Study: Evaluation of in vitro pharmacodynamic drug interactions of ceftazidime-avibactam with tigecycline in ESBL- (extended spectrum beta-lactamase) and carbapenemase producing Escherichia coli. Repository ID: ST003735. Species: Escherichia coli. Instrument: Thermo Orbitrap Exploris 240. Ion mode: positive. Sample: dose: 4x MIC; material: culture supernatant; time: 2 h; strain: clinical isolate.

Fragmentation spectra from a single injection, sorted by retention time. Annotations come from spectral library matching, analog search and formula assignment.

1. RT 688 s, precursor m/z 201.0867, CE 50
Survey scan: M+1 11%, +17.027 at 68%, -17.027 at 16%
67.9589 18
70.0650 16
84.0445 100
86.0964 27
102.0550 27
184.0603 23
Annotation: The ion is C8H13N2O4+. Confidence 0.99.
Candidates, with the chance of each: 4-amino-5-oxo-5-(prop-2-enoylamino)pentanoic acid, C=CC(=O)NC(=O)C(N)CCC(=O)O as [M+H]+ 6%; 5-amino-5-oxo-2-(prop-2-enoylamino)pentanoic acid, C=CC(=O)NC(CCC(N)=O)C(=O)O as [M+H]+ 3%; Alanine glutamate, CC(N)C(=O)NC(CCC(=O)O)C(=O)O as [M+H-H2O]+ 3%; something else 88%
Fragment ions: m/z 184.0603 C8H10NO4+ (loss of NH3); m/z 102.0550 C4H8NO2+ (loss of C4H5NO2); m/z 86.0964 C5H12N+ (loss of C3HNO4); m/z 84.0445 C4H6NO+ (loss of C4H7NO3); m/z 70.0650 C4H8N+ (loss of C4H5NO4)

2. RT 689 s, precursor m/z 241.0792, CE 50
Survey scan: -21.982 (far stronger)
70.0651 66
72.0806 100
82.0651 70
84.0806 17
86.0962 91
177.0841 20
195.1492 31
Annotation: The ion is C8H14N2NaO5+. Class: Carboxylic acids and derivatives. Confidence 0.91.
Candidates for C8H14N2O5 [M+Na]+, with the chance of each: Alanine glutamate, CC(N)C(=O)NC(CCC(=O)O)C(=O)O 24%; something else 76%
Fragment ions: m/z 86.0962 C5H12N+ (loss of C3H2NNaO5); m/z 84.0806 C5H10N+ (loss of C3H4NNaO5); m/z 82.0651 C5H8N+ (loss of C3H6NNaO5); m/z 72.0806 C4H10N+ (loss of C4H4NNaO5); m/z 70.0651 C4H8N+ (loss of C4H6NNaO5)

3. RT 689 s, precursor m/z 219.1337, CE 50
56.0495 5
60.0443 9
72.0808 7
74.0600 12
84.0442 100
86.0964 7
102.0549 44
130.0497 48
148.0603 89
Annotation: Likely formula C9H18N2O4 ([M+H]+, ion C9H19N2O4+). Class: Carboxylic acids and derivatives. Confidence 0.98.
Fragment ions: m/z 148.0603 C5H10NO4+ (loss of C4H9N); m/z 130.0497 C5H8NO3+ (loss of C4H11NO); m/z 102.0549 C4H8NO2+ (loss of C5H11NO2); m/z 86.0964 C5H12N+ (loss of C4H7NO4); m/z 84.0442 C4H6NO+ (loss of C5H13NO3); m/z 74.0600 C3H8NO+ (loss of C6H11NO3); m/z 72.0808 C4H10N+ (loss of C5H9NO4); m/z 60.0443 C2H6NO+ (loss of C7H13NO3); m/z 56.0495 C3H6N+ (loss of C6H13NO4)

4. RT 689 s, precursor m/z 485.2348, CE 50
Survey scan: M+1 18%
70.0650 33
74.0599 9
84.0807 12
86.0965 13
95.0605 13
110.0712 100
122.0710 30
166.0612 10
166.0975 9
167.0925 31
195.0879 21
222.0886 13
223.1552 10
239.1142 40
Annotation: The ion is C20H33N6O8+. Class: Polypeptides. Confidence 0.99.
Fragment ions: m/z 239.1142 C10H15N4O3+; m/z 223.1552 C11H19N4O+; m/z 222.0886 C12H14O4+•; m/z 195.0879 C8H11N4O2+; m/z 167.0925 C7H11N4O+; m/z 166.0975 C8H12N3O+; m/z 166.0612 C7H8N3O2+; m/z 122.0710 C6H8N3+; m/z 110.0712 C5H8N3+; m/z 95.0605 C5H7N2+; m/z 86.0965 C5H12N+; m/z 84.0807 C5H10N+; m/z 74.0599 C3H8NO+; m/z 70.0650 C4H8N+

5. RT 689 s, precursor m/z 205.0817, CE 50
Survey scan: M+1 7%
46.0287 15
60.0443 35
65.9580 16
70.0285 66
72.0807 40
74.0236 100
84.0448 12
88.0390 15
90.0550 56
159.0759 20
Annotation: Likely formula C7H12N2O5 ([M+H]+, ion C7H13N2O5+). Confidence 0.99.
Candidates for C7H12N2O5 [M+H]+, with the chance of each: beta-aspartyl-alanine, CC(NC(=O)CC(N)C(=O)O)C(=O)O 38%; aspartylalanine, CC(NC(=O)C(N)CC(=O)O)C(=O)O 14%; Ala-asp, CC(N)C(=O)NC(CC(=O)O)C(=O)O 3%; something else 45%
Fragment ions: m/z 159.0759 C6H11N2O3+ (loss of CH2O2); m/z 90.0550 C3H8NO2+ (loss of C4H5NO3); m/z 88.0390 C3H6NO2+ (loss of C4H7NO3); m/z 84.0448 C4H6NO+ (loss of C3H7NO4); m/z 74.0236 C2H4NO2+ (loss of C5H9NO3); m/z 72.0807 C4H10N+ (loss of C3H3NO5); m/z 70.0285 C3H4NO+ (loss of C4H9NO4); m/z 60.0443 C2H6NO+ (loss of C5H7NO4); m/z 46.0287 CH4NO+ (loss of C6H9NO4)

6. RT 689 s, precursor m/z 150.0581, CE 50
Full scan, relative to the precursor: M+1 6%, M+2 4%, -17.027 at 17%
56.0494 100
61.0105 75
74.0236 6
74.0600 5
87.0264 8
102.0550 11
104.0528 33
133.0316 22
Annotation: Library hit: Methionine; C5H11NO2S; [M+H]+; CSCCC(N)C(=O)O.
Fragment ions: m/z 133.0316 C5H9O2S+ (loss of NH3); m/z 104.0528 C4H10NS+ (loss of CH2O2); m/z 102.0550 C4H8NO2+ (loss of CH4S); m/z 87.0264 C4H7S+ (loss of CH5NO2); m/z 74.0600 C3H8NO+ (loss of C2H4OS); m/z 74.0236 C2H4NO2+ (loss of C3H8S); m/z 61.0105 C2H5S+ (loss of C3H7NO2); m/z 56.0494 C3H6N+ (loss of C2H6O2S)

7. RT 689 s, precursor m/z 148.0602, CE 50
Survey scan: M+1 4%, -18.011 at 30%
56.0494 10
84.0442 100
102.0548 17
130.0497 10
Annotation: Level 2: glutamic acid | C5H9NO4 | [M+H]+ | NC(CCC(=O)O)C(=O)O Regioisomers cannot be ruled out by MS2. Belongs to Organic acids and derivatives > Carboxylic acids and derivatives. Possibly an in-source product of 3.
Fragment ions: m/z 130.0497 C5H8NO3+ (loss of H2O); m/z 102.0548 C4H8NO2+ (loss of CH2O2); m/z 84.0442 C4H6NO+ (loss of CH2O2 + H2O); m/z 56.0494 C3H6N+ (loss of C2H4O4)

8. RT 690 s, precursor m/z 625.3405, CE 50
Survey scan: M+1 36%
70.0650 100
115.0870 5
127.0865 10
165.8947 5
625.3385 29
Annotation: The ion is C26H45N10O8+. Class: Polypeptides. Confidence 0.98.
Fragment ions: m/z 625.3385 precursor; m/z 127.0865 C6H11N2O+; m/z 115.0870 C5H11N2O+; m/z 70.0650 C4H8N+

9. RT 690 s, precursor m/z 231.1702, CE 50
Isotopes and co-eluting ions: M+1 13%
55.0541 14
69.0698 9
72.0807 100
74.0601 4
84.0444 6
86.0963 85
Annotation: Likely formula C11H22N2O3 ([M+H]+, ion C11H23N2O3+). Class: Carboxylic acids and derivatives. Confidence 1.00.
Fragment ions: m/z 86.0963 C5H12N+ (loss of C6H11NO3); m/z 84.0444 C4H6NO+ (loss of C7H17NO2); m/z 74.0601 C3H8NO+ (loss of C8H15NO2); m/z 72.0807 C4H10N+ (loss of C7H13NO3); m/z 69.0698 C5H9+ (loss of C6H14N2O3); m/z 55.0541 C4H7+ (loss of C7H16N2O3)

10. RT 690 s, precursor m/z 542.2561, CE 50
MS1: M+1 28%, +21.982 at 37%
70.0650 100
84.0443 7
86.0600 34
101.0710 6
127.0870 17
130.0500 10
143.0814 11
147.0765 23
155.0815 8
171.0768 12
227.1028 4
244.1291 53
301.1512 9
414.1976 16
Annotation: Likely formula C22H35N7O9 ([M+H]+, ion C22H36N7O9+). Confidence 0.99.
Fragment ions: m/z 414.1976 C17H28N5O7+ (loss of C5H8N2O2); m/z 301.1512 C12H21N4O5+; m/z 244.1291 C10H18N3O4+; m/z 171.0768 C7H11N2O3+; m/z 155.0815 C7H11N2O2+; m/z 147.0765 C5H11N2O3+; m/z 143.0814 C6H11N2O2+; m/z 130.0500 C5H8NO3+; m/z 127.0870 C6H11N2O+; m/z 101.0710 C4H9N2O+; m/z 86.0600 C4H8NO+; m/z 84.0443 C4H6NO+; m/z 70.0650 C4H8N+

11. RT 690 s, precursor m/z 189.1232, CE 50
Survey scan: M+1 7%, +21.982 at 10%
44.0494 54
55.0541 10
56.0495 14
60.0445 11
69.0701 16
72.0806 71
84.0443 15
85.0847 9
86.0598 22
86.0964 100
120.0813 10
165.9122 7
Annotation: Likely formula C8H16N2O3 ([M+H]+, ion C8H17N2O3+). Class: Carboxylic acids and derivatives. Confidence 0.96.
Fragment ions: m/z 86.0964 C5H12N+ (loss of C3H5NO3); m/z 86.0598 C4H8NO+ (loss of C4H9NO2); m/z 84.0443 C4H6NO+ (loss of C4H11NO2); m/z 72.0806 C4H10N+ (loss of C4H7NO3); m/z 69.0701 C5H9+ (loss of C3H8N2O3); m/z 60.0445 C2H6NO+ (loss of C6H11NO2); m/z 56.0495 C3H6N+ (loss of C5H11NO3); m/z 55.0541 C4H7+ (loss of C4H10N2O3); m/z 44.0494 C2H6N+ (loss of C6H11NO3)

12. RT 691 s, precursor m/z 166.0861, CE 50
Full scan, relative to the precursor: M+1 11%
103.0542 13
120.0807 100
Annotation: Neutral formula C9H11NO2 ([M+H]+); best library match Phenylalanine, SMILES NC(Cc1ccccc1)C(=O)O. (Organic acids and derivatives > Carboxylic acids and derivatives).
Fragment ions: m/z 120.0807 C8H10N+ (loss of CH2O2); m/z 103.0542 C8H7+ (loss of CH5NO2)

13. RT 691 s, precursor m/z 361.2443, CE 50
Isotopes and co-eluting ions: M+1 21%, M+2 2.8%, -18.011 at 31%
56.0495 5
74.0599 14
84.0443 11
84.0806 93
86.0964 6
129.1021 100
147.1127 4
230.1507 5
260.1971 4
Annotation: Likely formula C16H32N4O5 ([M+H]+, ion C16H33N4O5+). Class: Polypeptides. Confidence 1.00.
Candidates for C16H32N4O5 [M+H]+, with the chance of each: Thr-Lys-Leu, CC(C)CC(NC(=O)C(CCCCN)NC(=O)C(N)C(C)O)C(=O)O 27%; Thr-Lys-Ile, CCC(C)C(NC(=O)C(CCCCN)NC(=O)C(N)C(C)O)C(=O)O 5%; something else 68%
Fragment ions: m/z 260.1971 C12H26N3O3+ (loss of C4H7NO2); m/z 147.1127 C6H15N2O2+; m/z 129.1021 C6H13N2O+; m/z 86.0964 C5H12N+; m/z 84.0806 C5H10N+; m/z 84.0443 C4H6NO+; m/z 74.0599 C3H8NO+; m/z 56.0495 C3H6N+

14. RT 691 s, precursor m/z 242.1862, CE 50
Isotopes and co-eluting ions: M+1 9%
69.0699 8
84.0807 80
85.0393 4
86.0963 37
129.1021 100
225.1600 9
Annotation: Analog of H-Lys-Leu-OH (CC(C)CC(NC(=O)C(N)CCCCN)C(=O)O); mass difference -18.0106, -H2O. 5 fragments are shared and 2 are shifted. Ion formula C12H24N3O2+. Suggests water lost: an anhydro form, or an in-source dehydration ion of the same compound. The formula is firmer than the structure.
Fragment ions: m/z 225.1600 C12H21N2O2+ (loss of NH3); m/z 129.1021 C6H13N2O+ (loss of C6H11NO); m/z 86.0963 C5H12N+ (loss of C7H12N2O2); m/z 84.0807 C5H10N+ (loss of C7H14N2O2)

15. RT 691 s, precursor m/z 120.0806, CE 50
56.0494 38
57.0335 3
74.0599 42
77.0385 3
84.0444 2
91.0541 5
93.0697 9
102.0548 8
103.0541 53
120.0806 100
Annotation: The ion is C8H10N+. Possibly formed in the source. Confidence 1.00.
Fragment ions: m/z 120.0806 precursor; m/z 103.0541 C8H7+ (loss of NH3); m/z 93.0697 C7H9+ (loss of HCN); m/z 91.0541 C7H7+ (loss of CH3N); m/z 77.0385 C6H5+ (loss of C2H5N); m/z 56.0494 C3H6N+ (loss of C5H4)

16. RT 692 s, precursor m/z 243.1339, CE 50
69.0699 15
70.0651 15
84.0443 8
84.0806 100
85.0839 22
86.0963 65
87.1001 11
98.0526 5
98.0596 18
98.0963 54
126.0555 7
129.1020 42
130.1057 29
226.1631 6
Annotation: The ion is C11H19N2O4+. Confidence 0.95.
Fragment ions: m/z 129.1020 C6H13N2O+ (loss of C5H6O3); m/z 126.0555 C6H8NO2+ (loss of C5H11NO2); m/z 98.0963 C6H12N+ (loss of C5H7NO4); m/z 98.0596 C5H8NO+ (loss of C6H11NO3); m/z 86.0963 C5H12N+ (loss of C6H7NO4); m/z 84.0806 C5H10N+ (loss of C6H9NO4); m/z 84.0443 C4H6NO+ (loss of C7H13NO3); m/z 70.0651 C4H8N+ (loss of C7H11NO4); m/z 69.0699 C5H9+ (loss of C6H10N2O4)

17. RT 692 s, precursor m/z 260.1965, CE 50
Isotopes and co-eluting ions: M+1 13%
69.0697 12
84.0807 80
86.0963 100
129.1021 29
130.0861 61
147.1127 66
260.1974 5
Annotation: Likely formula C12H25N3O3 ([M+H]+, ion C12H26N3O3+). Class: Carboxylic acids and derivatives. Confidence 0.97.
Candidates for C12H25N3O3 [M+H]+, with the chance of each: leucyllysine, CC(C)CC(N)C(=O)NC(CCCCN)C(=O)O 13%; isoleucyl-lysine, CCC(C)C(N)C(=O)NC(CCCCN)C(=O)O 4%; something else 83%
Fragment ions: m/z 260.1974 precursor; m/z 147.1127 C6H15N2O2+ (loss of C6H11NO); m/z 130.0861 C6H12NO2+ (loss of C6H14N2O); m/z 129.1021 C6H13N2O+ (loss of C6H13NO2); m/z 86.0963 C5H12N+ (loss of C7H14N2O3); m/z 84.0807 C5H10N+ (loss of C7H16N2O3); m/z 69.0697 C5H9+ (loss of C7H17N3O3)

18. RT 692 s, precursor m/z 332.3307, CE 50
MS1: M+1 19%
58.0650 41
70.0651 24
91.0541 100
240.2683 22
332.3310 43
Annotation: The ion is C23H42N+. Class: Benzene and substituted derivatives. Confidence 1.00.
Fragment ions: m/z 332.3310 precursor; m/z 240.2683 C16H34N+ (loss of C7H8); m/z 91.0541 C7H7+; m/z 70.0651 C4H8N+; m/z 58.0650 C3H8N+

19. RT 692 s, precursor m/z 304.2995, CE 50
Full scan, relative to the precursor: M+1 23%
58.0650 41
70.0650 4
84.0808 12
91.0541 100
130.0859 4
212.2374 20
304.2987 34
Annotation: The ion is C21H38N+. Class: Benzene and substituted derivatives. Confidence 1.00.
Fragment ions: m/z 304.2987 precursor; m/z 212.2374 C14H30N+ (loss of C7H8); m/z 91.0541 C7H7+; m/z 84.0808 C5H10N+; m/z 70.0650 C4H8N+; m/z 58.0650 C3H8N+

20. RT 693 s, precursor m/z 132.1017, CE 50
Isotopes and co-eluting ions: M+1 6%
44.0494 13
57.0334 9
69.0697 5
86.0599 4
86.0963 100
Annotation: [M+H]+ of C6H13NO2. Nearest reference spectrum Leucine, CC(C)CC(N)C(=O)O; the fit is partial, so an isomer is as likely. Alternative with the same formula: Norleucine (CCCCC(N)C(=O)O). Belongs to Carboxylic acids and derivatives.
Fragment ions: m/z 86.0963 C5H12N+ (loss of CH2O2); m/z 69.0697 C5H9+ (loss of CH5NO2); m/z 44.0494 C2H6N+ (loss of C4H8O2)

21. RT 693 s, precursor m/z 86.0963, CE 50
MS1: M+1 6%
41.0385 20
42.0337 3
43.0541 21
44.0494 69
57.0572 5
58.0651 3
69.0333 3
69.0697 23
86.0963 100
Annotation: The ion is C5H12N+. Possibly formed in the source. Confidence 1.00.
Fragment ions: m/z 86.0963 precursor; m/z 69.0697 C5H9+ (loss of NH3); m/z 58.0651 C3H8N+ (loss of C2H4); m/z 44.0494 C2H6N+ (loss of C3H6); m/z 43.0541 C3H7+ (loss of C2H5N); m/z 42.0337 C2H4N+ (loss of C3H8); m/z 41.0385 C3H5+ (loss of C2H7N)

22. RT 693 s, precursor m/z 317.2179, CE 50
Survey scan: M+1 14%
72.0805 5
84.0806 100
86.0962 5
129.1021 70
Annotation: Likely formula C14H28N4O4 ([M+H]+, ion C14H29N4O4+). Class: Polypeptides. Confidence 0.99.
Fragment ions: m/z 129.1021 C6H13N2O+ (loss of C8H16N2O3); m/z 86.0962 C5H12N+; m/z 84.0806 C5H10N+; m/z 72.0805 C4H10N+

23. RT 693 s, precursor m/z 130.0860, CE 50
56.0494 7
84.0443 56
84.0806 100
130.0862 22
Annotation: The ion is C6H12NO2+. Class: Carboxylic acids and derivatives. Possibly formed in the source. Confidence 1.00.
Fragment ions: m/z 130.0862 precursor; m/z 84.0806 C5H10N+ (loss of CH2O2); m/z 84.0443 C4H6NO+ (loss of C2H6O); m/z 56.0494 C3H6N+ (loss of C3H6O2)

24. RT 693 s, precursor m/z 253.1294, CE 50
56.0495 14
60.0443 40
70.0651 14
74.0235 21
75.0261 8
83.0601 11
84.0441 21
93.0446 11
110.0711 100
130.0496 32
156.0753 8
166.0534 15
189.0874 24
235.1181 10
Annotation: Likely formula C11H16N4O3 ([M+H]+, ion C11H17N4O3+). Class: Carboxylic acids and derivatives. Confidence 0.99.
Candidates for C11H16N4O3 [M+H]+, with the chance of each: Histidylproline, NC(Cc1c[nH]cn1)C(=O)N1CCCC1C(=O)O 21%; something else 79%
Fragment ions: m/z 235.1181 C11H15N4O2+ (loss of H2O); m/z 130.0496 C5H8NO3+ (loss of C6H9N3); m/z 110.0711 C5H8N3+ (loss of C6H9NO3); m/z 93.0446 C5H5N2+ (loss of C6H12N2O3); m/z 84.0441 C4H6NO+ (loss of C7H11N3O2); m/z 83.0601 C4H7N2+ (loss of C7H10N2O3); m/z 74.0235 C2H4NO2+ (loss of C9H13N3O); m/z 70.0651 C4H8N+ (loss of C7H9N3O3); m/z 60.0443 C2H6NO+ (loss of C9H11N3O2); m/z 56.0495 C3H6N+ (loss of C8H11N3O3)

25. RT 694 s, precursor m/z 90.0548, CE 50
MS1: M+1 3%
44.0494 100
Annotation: The ion is C3H8NO2+. Class: Carboxylic acids and derivatives. Possibly formed in the source. Confidence 1.00.
Fragment ions: m/z 44.0494 C2H6N+ (loss of CH2O2)

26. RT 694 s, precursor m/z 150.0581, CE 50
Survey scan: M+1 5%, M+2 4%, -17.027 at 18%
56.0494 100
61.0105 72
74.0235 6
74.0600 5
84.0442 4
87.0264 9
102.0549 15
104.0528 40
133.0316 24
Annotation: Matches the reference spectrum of Methionine. Formula C5H11NO2S, ion [M+H]+, structure CSCCC(N)C(=O)O. Compound class: Organic acids and derivatives > Carboxylic acids and derivatives.
Fragment ions: m/z 133.0316 C5H9O2S+ (loss of NH3); m/z 104.0528 C4H10NS+ (loss of CH2O2); m/z 102.0549 C4H8NO2+ (loss of CH4S); m/z 87.0264 C4H7S+ (loss of CH5NO2); m/z 84.0442 C4H6NO+ (loss of CH6OS); m/z 74.0600 C3H8NO+ (loss of C2H4OS); m/z 74.0235 C2H4NO2+ (loss of C3H8S); m/z 61.0105 C2H5S+ (loss of C3H7NO2); m/z 56.0494 C3H6N+ (loss of C2H6O2S)

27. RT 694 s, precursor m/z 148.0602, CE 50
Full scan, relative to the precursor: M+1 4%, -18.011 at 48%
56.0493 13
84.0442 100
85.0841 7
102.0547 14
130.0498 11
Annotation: The ion is C5H10NO4+. Class: Carboxylic acids and derivatives. Possibly formed in the source. Confidence 1.00.
Fragment ions: m/z 130.0498 C5H8NO3+ (loss of H2O); m/z 102.0547 C4H8NO2+ (loss of CH2O2); m/z 84.0442 C4H6NO+ (loss of CH2O2 + H2O); m/z 56.0493 C3H6N+ (loss of C2H4O4)

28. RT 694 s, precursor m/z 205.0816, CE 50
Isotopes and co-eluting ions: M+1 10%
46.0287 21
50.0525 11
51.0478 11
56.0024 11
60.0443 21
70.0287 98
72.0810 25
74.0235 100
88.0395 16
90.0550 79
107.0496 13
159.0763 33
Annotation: Likely formula C7H12N2O5 ([M+H]+, ion C7H13N2O5+). Confidence 0.99.
Candidates for C7H12N2O5 [M+H]+, with the chance of each: beta-aspartyl-alanine, CC(NC(=O)CC(N)C(=O)O)C(=O)O 38%; aspartylalanine, CC(NC(=O)C(N)CC(=O)O)C(=O)O 14%; Ala-asp, CC(N)C(=O)NC(CC(=O)O)C(=O)O 3%; something else 45%
Fragment ions: m/z 159.0763 C6H11N2O3+ (loss of CH2O2); m/z 90.0550 C3H8NO2+ (loss of C4H5NO3); m/z 88.0395 C3H6NO2+ (loss of C4H7NO3); m/z 74.0235 C2H4NO2+ (loss of C5H9NO3); m/z 72.0810 C4H10N+ (loss of C3H3NO5); m/z 70.0287 C3H4NO+ (loss of C4H9NO4); m/z 60.0443 C2H6NO+ (loss of C5H7NO4); m/z 46.0287 CH4NO+ (loss of C6H9NO4)

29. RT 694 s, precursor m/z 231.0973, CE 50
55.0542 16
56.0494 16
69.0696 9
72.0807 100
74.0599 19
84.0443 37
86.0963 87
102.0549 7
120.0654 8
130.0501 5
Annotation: The ion is C9H15N2O5+. Class: Carboxylic acids and derivatives. Confidence 1.00.
Candidates, with the chance of each: Glu-Thr, CC(O)C(NC(=O)C(N)CCC(=O)O)C(=O)O as [M+H-H2O]+ 18%; CC(O)C(NC(=O)C1CCC(=O)N1)C(=O)O as [M+H]+ 14%; something else 68%
Fragment ions: m/z 130.0501 C5H8NO3+ (loss of C4H7NO2); m/z 120.0654 C4H10NO3+ (loss of C5H5NO2); m/z 102.0549 C4H8NO2+ (loss of C5H7NO3); m/z 86.0963 C5H12N+ (loss of C4H3NO5); m/z 84.0443 C4H6NO+ (loss of C5H9NO4); m/z 74.0599 C3H8NO+ (loss of C6H7NO4); m/z 72.0807 C4H10N+ (loss of C5H5NO5); m/z 69.0696 C5H9+ (loss of C4H6N2O5); m/z 56.0494 C3H6N+ (loss of C6H9NO5); m/z 55.0542 C4H7+ (loss of C5H8N2O5)

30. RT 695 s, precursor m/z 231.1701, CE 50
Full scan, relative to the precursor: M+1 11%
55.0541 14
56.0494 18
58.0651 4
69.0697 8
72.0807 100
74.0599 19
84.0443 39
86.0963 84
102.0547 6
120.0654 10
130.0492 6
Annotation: Likely formula C11H22N2O3 ([M+H]+, ion C11H23N2O3+). Confidence 1.00.
Fragment ions: m/z 130.0492 C5H8NO3+ (loss of C6H15N); m/z 120.0654 C4H10NO3+ (loss of C7H13N); m/z 102.0547 C4H8NO2+ (loss of C7H15NO); m/z 86.0963 C5H12N+ (loss of C6H11NO3); m/z 84.0443 C4H6NO+ (loss of C7H17NO2); m/z 74.0599 C3H8NO+ (loss of C8H15NO2); m/z 72.0807 C4H10N+ (loss of C7H13NO3); m/z 69.0697 C5H9+ (loss of C6H14N2O3); m/z 58.0651 C3H8N+ (loss of C8H15NO3); m/z 56.0494 C3H6N+ (loss of C8H17NO3); m/z 55.0541 C4H7+ (loss of C7H16N2O3)

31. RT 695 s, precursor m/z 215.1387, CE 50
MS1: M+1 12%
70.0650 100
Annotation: Level 2: H-Pro-Val-OH | C10H18N2O3 | [M+H]+ | CC(C)C(NC(=O)C1CCCN1)C(=O)O.
Fragment ions: m/z 70.0650 C4H8N+ pyrrolinium (proline/pyrrolidine immonium)

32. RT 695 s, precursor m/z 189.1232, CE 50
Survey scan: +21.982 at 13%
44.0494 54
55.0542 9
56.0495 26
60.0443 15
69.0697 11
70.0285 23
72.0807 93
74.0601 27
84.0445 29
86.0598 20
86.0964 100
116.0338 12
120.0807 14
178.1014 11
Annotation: Likely formula C8H16N2O3 ([M+H]+, ion C8H17N2O3+). Class: Carboxylic acids and derivatives. Confidence 0.94.
Fragment ions: m/z 116.0338 C4H6NO3+ (loss of C4H11N); m/z 86.0964 C5H12N+ (loss of C3H5NO3); m/z 86.0598 C4H8NO+ (loss of C4H9NO2); m/z 84.0445 C4H6NO+ (loss of C4H11NO2); m/z 74.0601 C3H8NO+ (loss of C5H9NO2); m/z 72.0807 C4H10N+ (loss of C4H7NO3); m/z 70.0285 C3H4NO+ (loss of C5H13NO2); m/z 69.0697 C5H9+ (loss of C3H8N2O3); m/z 60.0443 C2H6NO+ (loss of C6H11NO2); m/z 56.0495 C3H6N+ (loss of C5H11NO3); m/z 55.0542 C4H7+ (loss of C4H10N2O3); m/z 44.0494 C2H6N+ (loss of C6H11NO3)

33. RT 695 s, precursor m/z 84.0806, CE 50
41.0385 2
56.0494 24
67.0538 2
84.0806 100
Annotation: The ion is C5H10N+. Possibly formed in the source. Confidence 1.00.
Fragment ions: m/z 84.0806 precursor; m/z 67.0538 C5H7+ (loss of NH3); m/z 56.0494 C3H6N+ (loss of C2H4); m/z 41.0385 C3H5+ (loss of C2H5N)
